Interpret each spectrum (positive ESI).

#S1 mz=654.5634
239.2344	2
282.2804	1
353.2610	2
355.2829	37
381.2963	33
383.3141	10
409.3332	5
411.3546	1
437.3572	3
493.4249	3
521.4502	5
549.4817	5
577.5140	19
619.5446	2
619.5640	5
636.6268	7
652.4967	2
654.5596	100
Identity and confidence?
[M+NH4]+ of TG 36:1, C39H72O6 (rule-based lipid annotation). RT = 8.3 min.
Assigned peaks: 654.5596: C39H76NO6+ (precursor); 493.4249: C31H57O4+; 409.3332: C25H45O4+; 383.3141: C23H43O4+; 355.2829: C21H39O4+

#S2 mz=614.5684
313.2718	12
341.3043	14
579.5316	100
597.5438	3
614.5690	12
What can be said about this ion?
Ion formula probably C37H76NO5+. RT = 8.4 min.
Assigned peaks: 614.5690: C37H76NO5+ (precursor); 579.5316: C37H71O4+ loss of H2O + NH3; 341.3043: C21H41O3+; 313.2718: C19H37O3+

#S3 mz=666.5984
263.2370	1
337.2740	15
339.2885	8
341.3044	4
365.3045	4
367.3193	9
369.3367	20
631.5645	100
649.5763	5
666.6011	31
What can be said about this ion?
C41H80NO5+; most likely C41H76O5 as [M+NH4]+. No structure assigned. RT = 8.5 min.
Assigned peaks: 666.6011: C41H80NO5+ (precursor); 649.5763: C41H77O5+ loss of NH3; 631.5645: C41H75O4+ loss of H2O + NH3; 369.3367: C23H45O3+; 367.3193: C23H43O3+; 341.3044: C21H41O3+; 339.2885: C21H39O3+; 337.2740: C21H37O3+

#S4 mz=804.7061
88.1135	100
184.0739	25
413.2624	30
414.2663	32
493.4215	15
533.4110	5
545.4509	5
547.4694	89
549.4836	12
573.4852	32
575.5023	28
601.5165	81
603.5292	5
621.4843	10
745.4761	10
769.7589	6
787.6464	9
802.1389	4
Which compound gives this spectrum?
The ion is best explained as C50H94NO6+. RT = 9.0 min.
Assigned peaks: 601.5165: C39H69O4+; 575.5023: C37H67O4+; 573.4852: C37H65O4+; 547.4694: C35H63O4+; 184.0739: C9H12O4+•

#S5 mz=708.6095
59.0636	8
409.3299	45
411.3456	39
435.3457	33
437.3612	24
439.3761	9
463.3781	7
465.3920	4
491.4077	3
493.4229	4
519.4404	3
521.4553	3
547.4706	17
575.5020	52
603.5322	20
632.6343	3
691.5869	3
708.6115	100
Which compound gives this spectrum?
triacylglycerol; TG 40:2; C43H78O6; [M+NH4]+. Only the total of carbons and double bonds is known. RT = 8.9 min.
Assigned peaks: 708.6115: C43H82NO6+ (precursor); 691.5869: C43H79O6+ loss of NH3; 603.5322: C39H71O4+; 575.5020: C37H67O4+; 547.4706: C35H63O4+; 521.4553: C33H61O4+; 519.4404: C33H59O4+; 493.4229: C31H57O4+; 491.4077: C31H55O4+; 465.3920: C29H53O4+; 463.3781: C29H51O4+; 439.3761: C27H51O4+; 437.3612: C27H49O4+; 435.3457: C27H47O4+; 411.3456: C25H47O4+; 409.3299: C25H45O4+

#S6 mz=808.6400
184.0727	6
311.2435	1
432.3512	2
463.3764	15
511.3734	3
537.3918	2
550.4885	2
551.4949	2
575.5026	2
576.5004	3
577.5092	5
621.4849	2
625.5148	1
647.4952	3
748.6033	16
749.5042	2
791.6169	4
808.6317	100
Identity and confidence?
The ion is best explained as C51H86NO6+. RT = 8.9 min.
Assigned peaks: 791.6169: C51H83O6+ loss of NH3; 748.6033: C49H80O5+•; 621.4849: C41H65O4+; 577.5092: C36H67NO4+•; 576.5004: C36H66NO4+; 575.5026: C37H67O4+; 537.3918: C35H53O4+; 463.3764: C29H51O4+; 184.0727: C9H12O4+•

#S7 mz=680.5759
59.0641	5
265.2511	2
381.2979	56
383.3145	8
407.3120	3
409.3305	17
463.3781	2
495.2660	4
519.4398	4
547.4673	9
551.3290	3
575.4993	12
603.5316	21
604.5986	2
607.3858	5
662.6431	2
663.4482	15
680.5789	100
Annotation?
[M+NH4]+ of TG 38:2, C41H74O6 (rule-based lipid annotation). RT = 8.4 min.
Assigned peaks: 680.5789: C41H78NO6+ (precursor); 603.5316: C39H71O4+ loss of C2H7NO2; 519.4398: C33H59O4+; 409.3305: C25H45O4+; 383.3145: C23H43O4+; 381.2979: C23H41O4+

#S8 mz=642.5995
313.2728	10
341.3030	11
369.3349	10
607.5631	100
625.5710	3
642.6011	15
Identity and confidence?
Ion formula probably C39H80NO5+. RT = 8.8 min.
Assigned peaks: 642.6011: C39H80NO5+ (precursor); 607.5631: C39H75O4+ loss of H2O + NH3; 369.3349: C23H45O3+; 341.3030: C21H41O3+; 313.2728: C19H37O3+

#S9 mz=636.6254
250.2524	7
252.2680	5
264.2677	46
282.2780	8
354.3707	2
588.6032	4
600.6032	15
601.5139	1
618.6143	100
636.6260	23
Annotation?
[M+H]+ of Cer 18:1;O2/23:0, C41H81NO3 (rule-based lipid annotation). RT = 8.7 min.
Assigned peaks: 636.6260: C41H82NO3+ (precursor); 282.2780: C18H36NO+; 264.2677: C18H34N+; 252.2680: C17H34N+; 250.2524: C17H32N+

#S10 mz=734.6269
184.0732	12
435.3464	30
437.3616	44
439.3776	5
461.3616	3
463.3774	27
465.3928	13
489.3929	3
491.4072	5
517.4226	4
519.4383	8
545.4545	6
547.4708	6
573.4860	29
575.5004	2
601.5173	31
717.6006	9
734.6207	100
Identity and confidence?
[M+NH4]+ of TG 42:3, C45H80O6 (rule-based lipid annotation). RT = 9.0 min.
Assigned peaks: 734.6207: C45H84NO6+ (precursor); 717.6006: C45H81O6+ loss of NH3; 601.5173: C39H69O4+; 575.5004: C37H67O4+; 573.4860: C37H65O4+; 547.4708: C35H63O4+; 545.4545: C35H61O4+; 519.4383: C33H59O4+; 517.4226: C33H57O4+; 491.4072: C31H55O4+; 489.3929: C31H53O4+; 465.3928: C29H53O4+; 463.3774: C29H51O4+; 461.3616: C29H49O4+; 439.3776: C27H51O4+; 437.3616: C27H49O4+; 435.3464: C27H47O4+

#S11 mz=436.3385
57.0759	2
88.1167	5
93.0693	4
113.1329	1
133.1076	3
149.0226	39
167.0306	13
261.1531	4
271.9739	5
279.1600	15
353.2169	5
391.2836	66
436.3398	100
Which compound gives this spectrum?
C26H46NO4+; most likely C26H42O4 as [M+NH4]+. No structure assigned. RT = 8.7 min.
Assigned peaks: 436.3398: C26H46NO4+ (precursor); 391.2836: C24H39O4+ loss of C2H7N; 279.1600: C16H23O4+; 149.0226: C8H5O3+; 93.0693: C7H9+

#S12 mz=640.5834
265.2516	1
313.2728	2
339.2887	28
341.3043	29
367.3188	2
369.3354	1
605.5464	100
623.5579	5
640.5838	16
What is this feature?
DG 18:0_18:1, C39H74O5, [M+NH4]+; diacylglycerol by its class-specific fragments. RT = 8.5 min.
Assigned peaks: 640.5838: C39H78NO5+ (precursor); 623.5579: C39H75O5+ loss of NH3; 341.3043: C21H41O3+; 339.2887: C21H39O3+

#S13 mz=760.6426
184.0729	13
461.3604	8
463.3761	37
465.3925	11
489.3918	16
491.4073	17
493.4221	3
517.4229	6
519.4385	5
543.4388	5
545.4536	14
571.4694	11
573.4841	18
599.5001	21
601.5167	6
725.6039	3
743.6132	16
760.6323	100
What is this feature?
[M+NH4]+ of TG 44:4, C47H82O6 (rule-based lipid annotation). Sum composition; the individual chains are not resolved. RT = 9.0 min.
Assigned peaks: 725.6039: C47H81O5+ loss of H2O + NH3; 601.5167: C39H69O4+; 599.5001: C39H67O4+; 573.4841: C37H65O4+; 571.4694: C37H63O4+; 545.4536: C35H61O4+; 543.4388: C35H59O4+; 519.4385: C33H59O4+; 517.4229: C33H57O4+; 493.4221: C31H57O4+; 491.4073: C31H55O4+; 489.3918: C31H53O4+; 465.3925: C29H53O4+; 463.3761: C29H51O4+; 461.3604: C29H49O4+

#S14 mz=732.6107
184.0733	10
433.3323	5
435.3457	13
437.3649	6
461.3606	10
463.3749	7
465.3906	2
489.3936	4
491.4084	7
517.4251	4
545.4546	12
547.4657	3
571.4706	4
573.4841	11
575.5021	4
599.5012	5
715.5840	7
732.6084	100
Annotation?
Level 3: TG 42:4 | C45H78O6 | [M+NH4]+. Only the total of carbons and double bonds is known. RT = 8.7 min.
Assigned peaks: 732.6084: C45H82NO6+ (precursor); 715.5840: C45H79O6+ loss of NH3; 599.5012: C39H67O4+; 575.5021: C37H67O4+; 573.4841: C37H65O4+; 571.4706: C37H63O4+; 545.4546: C35H61O4+; 517.4251: C33H57O4+; 491.4084: C31H55O4+; 489.3936: C31H53O4+; 461.3606: C29H49O4+; 437.3649: C27H49O4+; 435.3457: C27H47O4+; 433.3323: C27H45O4+

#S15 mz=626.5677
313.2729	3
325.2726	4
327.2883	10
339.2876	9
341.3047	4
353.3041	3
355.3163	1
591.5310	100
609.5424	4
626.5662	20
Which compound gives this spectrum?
C38H76NO5+; most likely C38H72O5 as [M+NH4]+. No structure assigned. RT = 8.2 min.
Assigned peaks: 626.5662: C38H76NO5+ (precursor); 591.5310: C38H71O4+ loss of H2O + NH3; 339.2876: C21H39O3+; 327.2883: C20H39O3+; 325.2726: C20H37O3+

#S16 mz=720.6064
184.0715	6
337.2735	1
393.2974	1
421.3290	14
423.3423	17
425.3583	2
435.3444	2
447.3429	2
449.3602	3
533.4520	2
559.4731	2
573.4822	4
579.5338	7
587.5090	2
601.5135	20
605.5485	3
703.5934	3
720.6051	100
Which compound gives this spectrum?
Level 3: TG 41:3 | C44H78O6 | [M+NH4]+. Sum composition; the individual chains are not resolved. RT = 8.8 min.
Assigned peaks: 720.6051: C44H82NO6+ (precursor); 605.5485: C39H73O4+; 579.5338: C37H71O4+; 559.4731: C36H63O4+; 449.3602: C28H49O4+; 435.3444: C27H47O4+; 421.3290: C26H45O4+; 337.2735: C21H37O3+

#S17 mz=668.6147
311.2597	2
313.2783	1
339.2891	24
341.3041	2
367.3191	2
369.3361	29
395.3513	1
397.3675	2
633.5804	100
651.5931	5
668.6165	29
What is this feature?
Head-group and chain ions give diacylglycerol: DG 18:1_20:0, C41H78O5, [M+NH4]+. RT = 8.9 min.
Assigned peaks: 668.6165: C41H82NO5+ (precursor); 651.5931: C41H79O5+ loss of NH3; 633.5804: C41H77O4+ loss of H2O + NH3; 369.3361: C23H45O3+; 339.2891: C21H39O3+

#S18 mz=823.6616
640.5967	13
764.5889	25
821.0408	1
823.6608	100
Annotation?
C46H93N2NaO6P+; most likely C46H93N2O6P as [M+Na]+. No structure assigned. RT = 8.3 min.
Assigned peaks: 823.6608: C46H93N2NaO6P+ (precursor); 764.5889: C43H84NNaO6P+ loss of C3H9N

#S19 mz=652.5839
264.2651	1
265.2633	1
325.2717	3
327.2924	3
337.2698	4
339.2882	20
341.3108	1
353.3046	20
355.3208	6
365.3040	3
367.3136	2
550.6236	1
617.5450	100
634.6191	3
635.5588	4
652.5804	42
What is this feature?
[M+NH4]+ of DG 18:1_19:1, C40H74O5 (rule-based lipid annotation). RT = 8.3 min.
Assigned peaks: 652.5804: C40H78NO5+ (precursor); 635.5588: C40H75O5+ loss of NH3; 355.3208: C22H43O3+; 353.3046: C22H41O3+; 339.2882: C21H39O3+

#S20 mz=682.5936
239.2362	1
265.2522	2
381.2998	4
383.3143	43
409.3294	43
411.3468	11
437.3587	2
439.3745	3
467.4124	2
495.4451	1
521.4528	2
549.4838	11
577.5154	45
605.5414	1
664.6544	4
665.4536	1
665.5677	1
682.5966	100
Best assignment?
[M+NH4]+ of TG 38:1, C41H76O6 (rule-based lipid annotation). RT = 8.8 min.
Assigned peaks: 682.5966: C41H80NO6+ (precursor); 577.5154: C37H69O4+; 411.3468: C25H47O4+; 409.3294: C25H45O4+; 383.3143: C23H43O4+; 381.2998: C23H41O4+

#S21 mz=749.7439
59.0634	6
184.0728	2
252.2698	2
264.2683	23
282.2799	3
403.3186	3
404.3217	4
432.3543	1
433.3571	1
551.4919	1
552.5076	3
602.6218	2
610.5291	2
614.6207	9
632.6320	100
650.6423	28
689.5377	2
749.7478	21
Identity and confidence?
Lipid Cer 48:2;O2 (C48H93NO3, [M+NH4]+); chains and positions are not fixed. RT = 8.9 min.
Assigned peaks: 749.7478: C48H97N2O3+ (precursor); 650.6423: C42H84NO3+ loss of C6H13N; 632.6320: C42H82NO2+; 264.2683: C18H34N+

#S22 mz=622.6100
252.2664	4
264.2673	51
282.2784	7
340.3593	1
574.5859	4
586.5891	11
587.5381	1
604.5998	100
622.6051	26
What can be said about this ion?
Lipid: Cer 18:1;O2/22:0 (C40H79NO3, [M+H]+). Double-bond positions are not determined. RT = 8.4 min.
Assigned peaks: 604.5998: C40H78NO2+ loss of H2O; 586.5891: C40H76NO+ loss of 2 H2O; 282.2784: C18H36NO+; 264.2673: C18H34N+

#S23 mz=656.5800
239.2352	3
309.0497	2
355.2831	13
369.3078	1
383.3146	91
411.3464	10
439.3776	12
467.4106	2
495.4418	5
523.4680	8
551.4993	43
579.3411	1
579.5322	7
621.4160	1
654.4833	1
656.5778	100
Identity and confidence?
C39H78NO6+; most likely C39H74O6 as [M+NH4]+. No structure assigned. Likely class: Glycerolipids. RT = 8.7 min.
Assigned peaks: 656.5778: C39H78NO6+ (precursor); 579.5322: C37H71O4+ loss of C2H7NO2; 495.4418: C31H59O4+; 439.3776: C27H51O4+; 411.3464: C25H47O4+; 383.3146: C23H43O4+; 355.2831: C21H39O4+

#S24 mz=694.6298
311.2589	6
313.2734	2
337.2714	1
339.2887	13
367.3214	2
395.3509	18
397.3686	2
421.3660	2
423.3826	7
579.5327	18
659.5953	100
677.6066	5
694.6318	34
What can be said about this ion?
C43H84NO5+; most likely C43H80O5 as [M+NH4]+. No structure assigned. RT = 8.9 min.
Assigned peaks: 694.6318: C43H84NO5+ (precursor); 677.6066: C43H81O5+ loss of NH3; 659.5953: C43H79O4+ loss of H2O + NH3; 579.5327: C37H71O4+; 423.3826: C27H51O3+; 395.3509: C25H47O3+; 339.2887: C21H39O3+; 311.2589: C19H35O3+

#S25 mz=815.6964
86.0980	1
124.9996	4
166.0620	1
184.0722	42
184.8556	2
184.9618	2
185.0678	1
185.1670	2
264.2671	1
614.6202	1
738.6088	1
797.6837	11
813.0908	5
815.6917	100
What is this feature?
Level 3: SM 42:1;O2 | C47H95N2O6P | [M+H]+. RT = 8.4 min.
Assigned peaks: 815.6917: C47H96N2O6P+ (precursor); 184.0722: C5H15NO4P+; 124.9996: C2H6O4P+

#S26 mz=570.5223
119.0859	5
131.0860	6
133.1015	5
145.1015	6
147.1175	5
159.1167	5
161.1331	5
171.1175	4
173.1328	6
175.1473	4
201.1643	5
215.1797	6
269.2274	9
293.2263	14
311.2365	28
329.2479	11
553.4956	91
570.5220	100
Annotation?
Ion formula probably C38H68NO2+. RT = 9.1 min.
Assigned peaks: 570.5220: C38H68NO2+ (precursor); 553.4956: C38H65O2+ loss of NH3; 329.2479: C22H33O2+; 311.2365: C22H31O+; 293.2263: C22H29+; 269.2274: C20H29+; 215.1797: C16H23+; 201.1643: C15H21+; 175.1473: C13H19+; 173.1328: C13H17+; 171.1175: C13H15+; 161.1331: C12H17+; 159.1167: C12H15+; 147.1175: C11H15+; 145.1015: C11H13+; 133.1015: C10H13+; 131.0860: C10H11+; 119.0859: C9H11+

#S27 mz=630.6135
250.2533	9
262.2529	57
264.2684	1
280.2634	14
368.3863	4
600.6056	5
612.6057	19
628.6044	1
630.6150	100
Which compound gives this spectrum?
The ion is C42H80NO2+. RT = 8.5 min.
Assigned peaks: 630.6150: C42H80NO2+ (precursor); 612.6057: C42H78NO+ loss of H2O; 600.6056: C41H78NO+ loss of CH2O; 280.2634: C18H34NO+; 262.2529: C18H32N+; 250.2533: C17H32N+

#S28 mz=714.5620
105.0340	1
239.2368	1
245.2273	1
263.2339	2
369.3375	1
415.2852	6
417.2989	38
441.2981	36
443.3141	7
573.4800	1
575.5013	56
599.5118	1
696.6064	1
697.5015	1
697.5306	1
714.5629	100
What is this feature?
Ion formula probably C44H76NO6+. RT = 8.5 min.
Ranked candidates for C44H72O6 [M+NH4]+: CCCCCC=CCC=CCCCCCCCC(=O)OC(COC(=O)CCCCCCCCCCCCCCC)COC(=O)c1ccccc1 (in silico) (0.12); something else (0.88)
Assigned peaks: 714.5629: C44H76NO6+ (precursor); 575.5013: C37H67O4+; 443.3141: C28H43O4+; 441.2981: C28H41O4+; 417.2989: C26H41O4+; 415.2852: C26H39O4+

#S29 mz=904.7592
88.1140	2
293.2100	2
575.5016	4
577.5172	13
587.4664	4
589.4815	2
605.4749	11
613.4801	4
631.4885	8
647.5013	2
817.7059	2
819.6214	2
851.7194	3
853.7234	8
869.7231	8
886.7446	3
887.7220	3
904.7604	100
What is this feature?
The ion is C55H102NO8+. RT = 9.0 min.
Assigned peaks: 904.7604: C55H102NO8+ (precursor); 886.7446: C55H100NO7+ loss of H2O; 869.7231: C55H97O7+ loss of H2O + NH3; 851.7194: C51H97NO8+•; 605.4749: C37H65O6+; 589.4815: C37H65O5+; 587.4664: C37H63O5+; 577.5172: C37H69O4+; 575.5016: C37H67O4+; 293.2100: C18H29O3+

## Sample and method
Sample origin: Mus musculus
Sample: health: diabetic; material: kidney; enos background: +/+; genotype: db/db
Dataset: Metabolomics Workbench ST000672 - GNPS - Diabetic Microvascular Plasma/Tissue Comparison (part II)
